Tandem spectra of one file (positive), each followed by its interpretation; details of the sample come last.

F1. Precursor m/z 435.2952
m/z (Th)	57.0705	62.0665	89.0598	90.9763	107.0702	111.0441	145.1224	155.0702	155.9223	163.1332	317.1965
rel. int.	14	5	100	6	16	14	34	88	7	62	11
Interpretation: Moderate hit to Bis[2-(2-butoxyethoxy)ethyl] hexandioate, CCCCOCCOCCOC(=O)CCCCC(=O)OCCOCCOCCCC; C22H42O8 as [M+H]+. The formula is firmer than the structure. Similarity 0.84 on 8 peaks. Retention 6.4 min.
Annotated peaks: 57.0705 C4H9+; 89.0598 C4H9O2+; 107.0702 C4H11O3+; 111.0441 C6H7O2+; 145.1224 C8H17O2+; 155.0702 C8H11O3+; 163.1332 C8H19O3+; 317.1965 C16H29O6+

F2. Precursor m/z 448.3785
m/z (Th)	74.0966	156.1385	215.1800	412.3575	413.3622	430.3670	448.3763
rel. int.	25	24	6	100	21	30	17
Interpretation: C28H50NO3+; most likely C28H49NO3 as [M+H]+. No structure assigned. Class: Steroids and steroid derivatives. (p = 0.93). Retention 6.5 min.
Annotated peaks: 74.0966 C4H12N+; 156.1385 C9H18NO+; 215.1800 C16H23+; 412.3575 C28H46NO+; 430.3670 C28H48NO2+; 448.3763 precursor
Candidates for C28H49NO3 [M+H]+, with the chance of each: CCN(CC)C(=O)CCC(C)C1CCC2C3CCC4CC(O)CCC4(C)C3CC(O)C12C 0.30; CCCCNC(=O)CCC(C)C1CCC2C3C(O)CC4CC(O)CCC4(C)C3CCC12C 0.08; CC(C)CNC(=O)CCC(C)C1CCC2C3CCC4CC(O)CCC4(C)C3CC(O)C12C (in silico) 0.03; not listed 0.59

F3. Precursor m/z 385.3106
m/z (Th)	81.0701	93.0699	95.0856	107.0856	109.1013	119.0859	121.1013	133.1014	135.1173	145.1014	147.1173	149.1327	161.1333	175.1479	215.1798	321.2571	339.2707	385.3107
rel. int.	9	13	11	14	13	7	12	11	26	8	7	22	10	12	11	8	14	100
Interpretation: Composition C26H41O2+; not identified further. Class: Steroids and steroid derivatives. (p = 0.98). Retention 7.1 min.
Annotated peaks: 81.0701 C6H9+; 93.0699 C7H9+; 95.0856 C7H11+; 107.0856 C8H11+; 109.1013 C8H13+; 119.0859 C9H11+; 121.1013 C9H13+; 133.1014 C10H13+; 135.1173 C10H15+; 145.1014 C11H13+; 147.1173 C11H15+; 149.1327 C11H17+; 161.1333 C12H17+; 175.1479 C13H19+; 215.1798 C16H23+; 321.2571 C24H33+; 385.3107 precursor

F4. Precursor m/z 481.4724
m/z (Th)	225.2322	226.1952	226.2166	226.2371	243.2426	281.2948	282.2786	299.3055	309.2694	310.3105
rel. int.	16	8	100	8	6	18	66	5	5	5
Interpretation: C30H61N2O2+; most likely C30H60N2O2 as [M+H]+. No structure assigned. (p = 0.94). Retention 9.7 min.
Annotated peaks: 225.2322 C14H29N2+; 226.2166 C14H28NO+; 243.2426 C14H31N2O+; 281.2948 C18H37N2+; 282.2786 C18H36NO+; 299.3055 C18H39N2O+; 310.3105 C20H40NO+
Candidates for C30H60N2O2 [M+H]+, with the chance of each: CCCCCCCCCCCCCCCC(=O)NCCNC(=O)CCCCCCCCCCC (in silico) 0.18; not listed 0.82

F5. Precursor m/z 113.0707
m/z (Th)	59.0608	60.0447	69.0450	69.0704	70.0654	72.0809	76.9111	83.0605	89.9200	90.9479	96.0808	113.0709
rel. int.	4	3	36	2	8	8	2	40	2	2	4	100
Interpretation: Composition C5H9N2O+; not identified further. (p = 1.00). Retention 11.7 min.
Annotated peaks: 59.0608 C2H7N2+; 60.0447 C2H6NO+; 69.0450 C3H5N2+; 70.0654 C4H8N+; 83.0605 C4H7N2+; 113.0709 precursor
Candidates for C5H8N2O [M+H]+, with the chance of each: OCCn1ccnc1 0.14; not listed 0.86

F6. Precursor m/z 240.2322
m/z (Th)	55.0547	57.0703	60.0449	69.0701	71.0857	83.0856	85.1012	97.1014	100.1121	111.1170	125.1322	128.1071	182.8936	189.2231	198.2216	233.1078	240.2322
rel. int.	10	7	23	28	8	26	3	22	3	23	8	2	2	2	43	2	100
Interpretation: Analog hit: N-(10-hydroxy-10-methylundecyl)acetamide | CC(=O)NCCCCCCCCCC(C)(C)O | [M+H-H2O]+ | delta +14.0157 | +CH2. (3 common, 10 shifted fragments) That gives C15H30NO+. Most simply one more CH2 (methylated form or homolog), position undetermined. The formula is firmer than the structure. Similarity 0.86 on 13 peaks. Retention 11.8 min.
Annotated peaks: 55.0547 C4H7+; 57.0703 C4H9+; 60.0449 C2H6NO+; 69.0701 C5H9+; 71.0857 C5H11+; 83.0856 C6H11+; 85.1012 C6H13+; 97.1014 C7H13+; 100.1121 C6H14N+; 111.1170 C8H15+; 125.1322 C9H17+; 128.1071 C7H14NO+; 198.2216 C13H28N+; 240.2322 precursor

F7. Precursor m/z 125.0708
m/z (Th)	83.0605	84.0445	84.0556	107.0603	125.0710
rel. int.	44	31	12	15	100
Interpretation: Composition C6H9N2O+; not identified further. (p = 1.00). Retention 11.8 min.
Annotated peaks: 83.0605 C4H7N2+; 84.0445 C4H6NO+; 107.0603 C6H7N2+; 125.0710 precursor

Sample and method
Mass spectrometer: Q Exactive
Preparation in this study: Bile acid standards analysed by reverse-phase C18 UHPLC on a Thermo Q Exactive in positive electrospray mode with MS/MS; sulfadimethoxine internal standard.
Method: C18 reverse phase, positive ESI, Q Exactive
Run type: standard
Study: ONR Primary Bile acids
Repository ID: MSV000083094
